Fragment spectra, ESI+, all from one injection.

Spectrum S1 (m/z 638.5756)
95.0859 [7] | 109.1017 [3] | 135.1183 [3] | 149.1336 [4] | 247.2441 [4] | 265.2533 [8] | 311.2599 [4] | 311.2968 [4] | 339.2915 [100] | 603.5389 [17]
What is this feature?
diacylglycerol; DG 18:1_18:1; C39H72O5; [M+NH4]+. Eluted at 23.5 min.
Annotated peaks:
95.0859 C7H11+
247.2441 C18H31+
265.2533 C18H33O+
311.2968 C20H39O2+
339.2915 C21H39O3+
603.5389 C39H71O4+ loss of H2O + NH3

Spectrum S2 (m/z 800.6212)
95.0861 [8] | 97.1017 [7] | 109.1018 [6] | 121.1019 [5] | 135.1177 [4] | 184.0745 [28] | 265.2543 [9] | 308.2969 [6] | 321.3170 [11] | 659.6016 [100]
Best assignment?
Ion formula C45H87NO8P+; adduct and structure open. Likely class: Glycerophospholipids. Eluted at 23.6 min.
Annotated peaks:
95.0861 C7H11+
97.1017 C7H13+
109.1018 C8H13+
121.1019 C9H13+
135.1177 C10H15+
184.0745 C5H15NO4P+
265.2543 C18H33O+
308.2969 C20H38NO+
321.3170 C22H41O+
659.6016 C43H79O4+ loss of C2H8NO4P

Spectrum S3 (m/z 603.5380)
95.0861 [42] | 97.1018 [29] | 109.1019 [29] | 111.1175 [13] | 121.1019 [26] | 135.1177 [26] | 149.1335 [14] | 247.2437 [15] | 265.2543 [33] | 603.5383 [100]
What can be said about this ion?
C39H71O4+; most likely C39H72O5 as [M+H-H2O]+. No structure assigned. Likely class: Glycerolipids. Eluted at 23.6 min.
Annotated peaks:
95.0861 C7H11+
97.1018 C7H13+
109.1019 C8H13+
111.1175 C8H15+
121.1019 C9H13+
135.1177 C10H15+
149.1335 C11H17+
247.2437 C18H31+
265.2543 C18H33O+
603.5383 C39H71O4+ (precursor)

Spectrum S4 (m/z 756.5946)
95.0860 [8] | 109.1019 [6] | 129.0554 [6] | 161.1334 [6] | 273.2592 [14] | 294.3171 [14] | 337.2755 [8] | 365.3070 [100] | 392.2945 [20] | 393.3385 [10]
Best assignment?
Ion formula C43H83NO7P+; adduct and structure open. Likely class: Glycerophospholipids. Eluted at 23.6 min.
Annotated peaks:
95.0860 C7H11+
109.1019 C8H13+
129.0554 C6H9O3+
161.1334 C12H17+
273.2592 C20H33+
294.3171 C20H40N+
337.2755 C21H37O3+
365.3070 C23H41O3+
392.2945 C20H43NO4P+
393.3385 C25H45O3+

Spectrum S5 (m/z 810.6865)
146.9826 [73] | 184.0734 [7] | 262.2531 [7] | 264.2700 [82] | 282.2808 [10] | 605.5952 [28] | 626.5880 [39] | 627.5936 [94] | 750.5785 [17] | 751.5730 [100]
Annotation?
Head-group and chain ions give hexosylceramide: HexCer 18:1;O2/24:1, C48H91NO8, [M+H]+. Eluted at 23.6 min.
Annotated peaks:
264.2700 C18H34N+
282.2808 C18H36NO+

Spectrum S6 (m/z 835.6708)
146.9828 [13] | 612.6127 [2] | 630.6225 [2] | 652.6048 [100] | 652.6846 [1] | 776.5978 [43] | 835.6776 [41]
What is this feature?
[M+Na]+ of SM 42:2;O2, C47H93N2O6P. Eluted at 23.7 min.
Annotated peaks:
146.9828 C2H5NaO4P+
776.5978 C44H84NNaO6P+ loss of C3H9N
835.6776 C47H93N2NaO6P+ (precursor)

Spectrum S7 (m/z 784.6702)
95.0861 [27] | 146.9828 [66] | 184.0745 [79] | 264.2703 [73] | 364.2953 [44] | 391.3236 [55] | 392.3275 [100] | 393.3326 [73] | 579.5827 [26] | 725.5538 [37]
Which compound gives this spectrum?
[M+H]+ of HexCer 18:1;O2/22:0, C46H89NO8 (rule-based lipid annotation). Eluted at 23.7 min.
Annotated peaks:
95.0861 C7H11+
264.2703 C18H34N+
391.3236 C25H43O3+

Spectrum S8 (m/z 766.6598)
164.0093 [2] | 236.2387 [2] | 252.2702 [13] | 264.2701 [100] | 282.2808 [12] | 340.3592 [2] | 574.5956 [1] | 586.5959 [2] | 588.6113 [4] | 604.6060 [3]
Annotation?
C46H88NO7+; most likely C46H89NO8 as [M+H-H2O]+. No structure assigned. Likely class: Sphingolipids. Eluted at 23.7 min.
Annotated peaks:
252.2702 C17H34N+
264.2701 C18H34N+
282.2808 C18H36NO+
588.6113 C40H78NO+ loss of C6H10O6

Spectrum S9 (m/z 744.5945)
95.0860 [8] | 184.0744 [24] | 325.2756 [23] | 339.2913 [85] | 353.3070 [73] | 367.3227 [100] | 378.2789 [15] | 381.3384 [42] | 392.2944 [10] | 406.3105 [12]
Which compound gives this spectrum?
C42H83NO7P+; most likely C42H82NO7P as [M+H]+. No structure assigned. Likely class: Glycerophospholipids. Eluted at 23.7 min.
Annotated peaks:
95.0860 C7H11+
184.0744 C5H15NO4P+
325.2756 C20H37O3+
339.2913 C21H39O3+
353.3070 C22H41O3+
367.3227 C23H43O3+
378.2789 C19H41NO4P+
381.3384 C24H45O3+
392.2944 C20H43NO4P+
406.3105 C21H45NO4P+

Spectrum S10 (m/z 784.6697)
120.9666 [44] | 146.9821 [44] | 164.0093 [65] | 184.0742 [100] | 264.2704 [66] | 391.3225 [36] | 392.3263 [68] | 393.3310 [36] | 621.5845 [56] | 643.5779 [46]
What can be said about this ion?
Lipid: HexCer 18:1;O2/22:0 (C46H89NO8, [M+H]+). Eluted at 23.8 min.
Annotated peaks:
264.2704 C18H34N+
391.3225 C25H43O3+
621.5845 C40H77O4+ loss of C6H13NO4

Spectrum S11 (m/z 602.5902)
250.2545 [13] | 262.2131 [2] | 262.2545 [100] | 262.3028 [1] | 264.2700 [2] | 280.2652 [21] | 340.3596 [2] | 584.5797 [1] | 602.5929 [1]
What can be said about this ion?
Ion formula C40H76NO2+; adduct and structure open. Likely class: Fatty Acyls. Eluted at 23.9 min.
Annotated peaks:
250.2545 C17H32N+
262.2545 C18H32N+
280.2652 C18H34NO+
602.5929 C40H76NO2+ (precursor)

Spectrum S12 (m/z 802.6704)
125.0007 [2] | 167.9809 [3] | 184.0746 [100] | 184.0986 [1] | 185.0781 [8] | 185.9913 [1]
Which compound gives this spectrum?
[M+H]+ of PC O-38:1, C46H92NO7P (rule-based lipid annotation). Only the total of carbons and double bonds is known. Eluted at 24.1 min.
Annotated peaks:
184.0746 C5H15NO4P+

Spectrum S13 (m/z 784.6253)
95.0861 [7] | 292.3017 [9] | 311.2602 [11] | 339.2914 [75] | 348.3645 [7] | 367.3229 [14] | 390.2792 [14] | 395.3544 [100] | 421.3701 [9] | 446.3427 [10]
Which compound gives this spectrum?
[M+H]+ of PE O-40:3, C45H86NO7P. Eluted at 24.1 min.
Annotated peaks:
95.0861 C7H11+
292.3017 C20H38N+
311.2602 C19H35O3+
339.2914 C21H39O3+
348.3645 C24H46N+
367.3229 C23H43O3+
390.2792 C20H41NO4P+
395.3544 C25H47O3+
421.3701 C27H49O3+
446.3427 C24H49NO4P+

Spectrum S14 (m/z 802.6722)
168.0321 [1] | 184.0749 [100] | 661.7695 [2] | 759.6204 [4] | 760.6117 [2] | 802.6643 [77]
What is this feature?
[M+H]+ of PC O-38:1, C46H92NO7P (rule-based lipid annotation). Eluted at 24.2 min.
Annotated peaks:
184.0749 C5H15NO4P+
802.6643 C46H93NO7P+ (precursor)

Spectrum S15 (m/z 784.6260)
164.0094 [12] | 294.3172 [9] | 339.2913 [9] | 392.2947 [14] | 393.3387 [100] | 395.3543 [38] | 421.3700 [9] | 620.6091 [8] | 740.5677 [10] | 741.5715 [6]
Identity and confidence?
C45H87NO7P+; most likely C45H86NO7P as [M+H]+. No structure assigned. Likely class: Glycerophospholipids. Eluted at 24.3 min.
Annotated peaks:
294.3172 C20H40N+
339.2913 C21H39O3+
392.2947 C20H43NO4P+
393.3387 C25H45O3+
395.3543 C25H47O3+
421.3700 C27H49O3+

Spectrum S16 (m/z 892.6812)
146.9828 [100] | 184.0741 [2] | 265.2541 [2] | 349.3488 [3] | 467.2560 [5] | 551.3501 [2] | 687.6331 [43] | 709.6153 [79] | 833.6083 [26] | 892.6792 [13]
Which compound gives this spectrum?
C50H96NNaO8P+; most likely C50H96NO8P as [M+Na]+. No structure assigned. Likely class: Glycerophospholipids. Eluted at 24.3 min.
Annotated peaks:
146.9828 C2H5NaO4P+
467.2560 C23H41NaO6P+
687.6331 C45H83O4+
833.6083 C47H87NaO8P+ loss of C3H9N
892.6792 C50H96NNaO8P+ (precursor)

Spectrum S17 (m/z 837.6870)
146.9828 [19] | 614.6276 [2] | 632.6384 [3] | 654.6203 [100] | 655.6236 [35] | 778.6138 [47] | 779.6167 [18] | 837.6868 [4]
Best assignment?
C47H95N2NaO6P+; most likely C47H95N2O6P as [M+Na]+. No structure assigned. Likely class: Sphingolipids. Eluted at 24.4 min.
Annotated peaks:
146.9828 C2H5NaO4P+
778.6138 C44H86NNaO6P+ loss of C3H9N
837.6868 C47H95N2NaO6P+ (precursor)

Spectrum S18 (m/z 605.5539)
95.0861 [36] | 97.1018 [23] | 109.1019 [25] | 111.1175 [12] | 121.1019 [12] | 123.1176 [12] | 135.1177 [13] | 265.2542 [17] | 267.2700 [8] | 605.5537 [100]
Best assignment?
C39H73O4+; most likely C39H74O5 as [M+H-H2O]+. No structure assigned. Likely class: Glycerolipids. Eluted at 24.5 min.
Annotated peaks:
95.0861 C7H11+
97.1018 C7H13+
109.1019 C8H13+
111.1175 C8H15+
121.1019 C9H13+
123.1176 C9H15+
135.1177 C10H15+
265.2542 C18H33O+
267.2700 C18H35O+
605.5537 C39H73O4+ (precursor)

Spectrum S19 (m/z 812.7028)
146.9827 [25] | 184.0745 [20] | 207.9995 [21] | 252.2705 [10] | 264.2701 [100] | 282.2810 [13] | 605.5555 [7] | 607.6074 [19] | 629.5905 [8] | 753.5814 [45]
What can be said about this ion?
Lipid: HexCer 18:1;O2/24:0 (C48H93NO8, [M+H]+). Eluted at 24.6 min.
Annotated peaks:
252.2705 C17H34N+
264.2701 C18H34N+
282.2810 C18H36NO+
605.5555 C39H73O4+
607.6074 C40H79O3+

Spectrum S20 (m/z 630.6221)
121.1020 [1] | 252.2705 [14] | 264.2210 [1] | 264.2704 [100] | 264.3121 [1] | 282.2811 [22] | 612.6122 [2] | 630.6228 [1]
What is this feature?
[M+H-H2O]+ of Cer 18:1;O2/24:1, C42H81NO3 (rule-based lipid annotation). Eluted at 24.6 min.
Annotated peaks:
252.2705 C17H34N+
264.2704 C18H34N+
282.2811 C18H36NO+
630.6228 C42H80NO2+ (precursor)

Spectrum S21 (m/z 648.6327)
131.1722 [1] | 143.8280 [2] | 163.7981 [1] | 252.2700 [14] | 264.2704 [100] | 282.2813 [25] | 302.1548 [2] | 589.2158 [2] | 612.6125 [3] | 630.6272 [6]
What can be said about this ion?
Fragments are those of a ceramide. Mass fits Cer 18:1;O2/24:1, C42H81NO3, as [M+H]+. Eluted at 24.6 min.
Annotated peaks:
252.2700 C17H34N+
264.2704 C18H34N+
282.2813 C18H36NO+

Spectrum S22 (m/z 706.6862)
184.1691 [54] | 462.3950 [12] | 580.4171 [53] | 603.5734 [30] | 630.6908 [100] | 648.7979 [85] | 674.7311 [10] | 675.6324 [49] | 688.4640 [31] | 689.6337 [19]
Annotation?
Not annotated. Eluted at 24.6 min.

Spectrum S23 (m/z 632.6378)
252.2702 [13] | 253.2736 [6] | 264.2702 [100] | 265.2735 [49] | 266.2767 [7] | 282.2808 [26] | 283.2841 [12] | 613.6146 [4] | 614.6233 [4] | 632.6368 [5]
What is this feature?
Ion formula C42H82NO2+; adduct and structure open. Likely class: Sphingolipids. Eluted at 24.6 min.
Annotated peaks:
252.2702 C17H34N+
264.2702 C18H34N+
282.2808 C18H36NO+
632.6368 C42H82NO2+ (precursor)

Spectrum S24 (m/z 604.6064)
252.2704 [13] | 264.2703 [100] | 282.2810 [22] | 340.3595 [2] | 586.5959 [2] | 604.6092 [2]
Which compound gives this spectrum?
Head-group and chain ions give ceramide: Cer 18:1;O2/22:0, C40H79NO3, [M+H-H2O]+. Eluted at 24.7 min.
Annotated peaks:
252.2704 C17H34N+
264.2703 C18H34N+
282.2810 C18H36NO+
604.6092 C40H78NO2+ (precursor)

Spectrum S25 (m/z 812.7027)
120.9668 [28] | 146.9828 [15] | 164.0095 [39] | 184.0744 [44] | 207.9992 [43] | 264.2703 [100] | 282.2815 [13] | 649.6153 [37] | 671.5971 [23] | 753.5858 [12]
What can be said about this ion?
Lipid: HexCer 18:1;O2/24:0 (C48H93NO8, [M+H]+). Eluted at 24.7 min.
Annotated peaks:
264.2703 C18H34N+
282.2815 C18H36NO+
649.6153 C42H81O4+ loss of C6H13NO4

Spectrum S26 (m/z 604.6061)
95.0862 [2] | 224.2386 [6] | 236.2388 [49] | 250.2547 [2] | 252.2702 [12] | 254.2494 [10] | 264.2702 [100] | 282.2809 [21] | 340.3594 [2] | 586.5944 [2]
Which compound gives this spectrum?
Fragments are those of a ceramide. Mass fits Cer 40:1;O2, C40H79NO3, as [M+H-H2O]+. Eluted at 24.8 min.
Annotated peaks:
224.2386 C15H30N+
236.2388 C16H30N+
252.2702 C17H34N+
254.2494 C16H32NO+
264.2702 C18H34N+
282.2809 C18H36NO+

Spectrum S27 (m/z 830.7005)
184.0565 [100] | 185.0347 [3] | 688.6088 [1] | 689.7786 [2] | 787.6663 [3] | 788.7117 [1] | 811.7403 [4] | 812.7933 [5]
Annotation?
No confident match or formula. Eluted at 24.9 min.

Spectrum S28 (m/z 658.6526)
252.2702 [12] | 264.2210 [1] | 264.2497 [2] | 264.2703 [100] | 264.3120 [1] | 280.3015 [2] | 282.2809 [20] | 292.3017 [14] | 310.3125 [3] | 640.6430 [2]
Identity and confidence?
[M+H-H2O]+ of Cer 18:1;O2/26:1, C44H85NO3 (rule-based lipid annotation). Eluted at 25.4 min.
Annotated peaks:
252.2702 C17H34N+
264.2703 C18H34N+
282.2809 C18H36NO+
292.3017 C20H38N+

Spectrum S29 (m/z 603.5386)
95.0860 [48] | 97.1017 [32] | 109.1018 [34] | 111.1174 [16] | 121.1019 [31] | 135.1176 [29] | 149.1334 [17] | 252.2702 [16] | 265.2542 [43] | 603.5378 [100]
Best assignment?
Ion formula C39H71O4+; adduct and structure open. Likely class: Glycerolipids. Eluted at 25.6 min.
Annotated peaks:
95.0860 C7H11+
97.1017 C7H13+
109.1018 C8H13+
111.1174 C8H15+
121.1019 C9H13+
135.1176 C10H15+
149.1334 C11H17+
265.2542 C18H33O+
603.5378 C39H71O4+ (precursor)

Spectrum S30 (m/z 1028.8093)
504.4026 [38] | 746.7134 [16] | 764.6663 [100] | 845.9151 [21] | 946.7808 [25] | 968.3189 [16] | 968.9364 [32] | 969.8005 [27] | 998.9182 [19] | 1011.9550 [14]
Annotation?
No annotation. Eluted at 25.6 min.

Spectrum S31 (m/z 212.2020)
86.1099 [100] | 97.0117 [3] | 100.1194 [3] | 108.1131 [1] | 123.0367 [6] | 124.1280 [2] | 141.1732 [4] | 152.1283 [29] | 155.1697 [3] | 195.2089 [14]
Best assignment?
Ion formula C13H26NO+; adduct and structure open. Eluted at 25.8 min.

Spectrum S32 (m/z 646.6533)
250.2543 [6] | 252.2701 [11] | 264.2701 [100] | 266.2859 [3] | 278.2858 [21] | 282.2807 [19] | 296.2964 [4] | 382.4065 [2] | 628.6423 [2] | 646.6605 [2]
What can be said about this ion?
[M+H-H2O]+ of Cer 18:1;O2/25:0, C43H85NO3 (rule-based lipid annotation). Eluted at 25.9 min.
Annotated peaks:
250.2543 C17H32N+
252.2701 C17H34N+
264.2701 C18H34N+
278.2858 C19H36N+
282.2807 C18H36NO+
296.2964 C19H38NO+
646.6605 C43H84NO2+ (precursor)

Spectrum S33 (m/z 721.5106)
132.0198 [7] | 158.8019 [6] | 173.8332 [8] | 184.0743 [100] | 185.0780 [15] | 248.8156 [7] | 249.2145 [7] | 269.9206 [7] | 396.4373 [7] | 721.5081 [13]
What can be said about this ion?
Unknown. Eluted at 26.1 min.

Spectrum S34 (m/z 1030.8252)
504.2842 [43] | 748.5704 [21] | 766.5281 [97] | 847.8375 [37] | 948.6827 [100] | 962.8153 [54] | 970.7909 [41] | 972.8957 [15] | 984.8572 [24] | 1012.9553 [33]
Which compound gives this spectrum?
Unassigned. Eluted at 26.2 min.

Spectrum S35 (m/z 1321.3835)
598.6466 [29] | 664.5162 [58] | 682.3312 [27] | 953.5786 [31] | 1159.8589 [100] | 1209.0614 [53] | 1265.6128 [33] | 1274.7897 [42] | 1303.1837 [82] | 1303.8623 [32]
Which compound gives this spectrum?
Not annotated. Eluted at 26.4 min.

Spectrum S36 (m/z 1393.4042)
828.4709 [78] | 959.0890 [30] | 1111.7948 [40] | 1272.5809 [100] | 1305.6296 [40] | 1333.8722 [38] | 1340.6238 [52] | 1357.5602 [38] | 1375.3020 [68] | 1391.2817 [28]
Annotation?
No confident match or formula. Eluted at 26.6 min.

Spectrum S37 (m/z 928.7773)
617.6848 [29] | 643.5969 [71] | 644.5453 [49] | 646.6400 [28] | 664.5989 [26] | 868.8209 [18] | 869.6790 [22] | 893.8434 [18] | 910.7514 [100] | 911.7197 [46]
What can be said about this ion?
Not annotated. Eluted at 26.7 min.

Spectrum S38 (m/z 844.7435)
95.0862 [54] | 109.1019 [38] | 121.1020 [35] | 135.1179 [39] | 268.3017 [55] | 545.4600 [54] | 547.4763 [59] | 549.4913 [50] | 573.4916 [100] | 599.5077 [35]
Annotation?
Ion formula C53H98NO6+; adduct and structure open. Likely class: Glycerolipids. Eluted at 27.0 min.
Annotated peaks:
95.0862 C7H11+
109.1019 C8H13+
121.1020 C9H13+
135.1179 C10H15+
268.3017 C18H38N+
545.4600 C35H61O4+
547.4763 C35H63O4+
549.4913 C35H65O4+
573.4916 C37H65O4+
599.5077 C39H67O4+

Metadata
Sample origin: Homo sapiens
Acquired on: LTQ Orbitrap Velos
Preparation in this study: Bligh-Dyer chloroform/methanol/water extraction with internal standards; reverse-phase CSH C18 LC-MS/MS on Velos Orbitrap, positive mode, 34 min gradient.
This injection: material: cells; strain: HEK293T; time: 48 h
Dataset: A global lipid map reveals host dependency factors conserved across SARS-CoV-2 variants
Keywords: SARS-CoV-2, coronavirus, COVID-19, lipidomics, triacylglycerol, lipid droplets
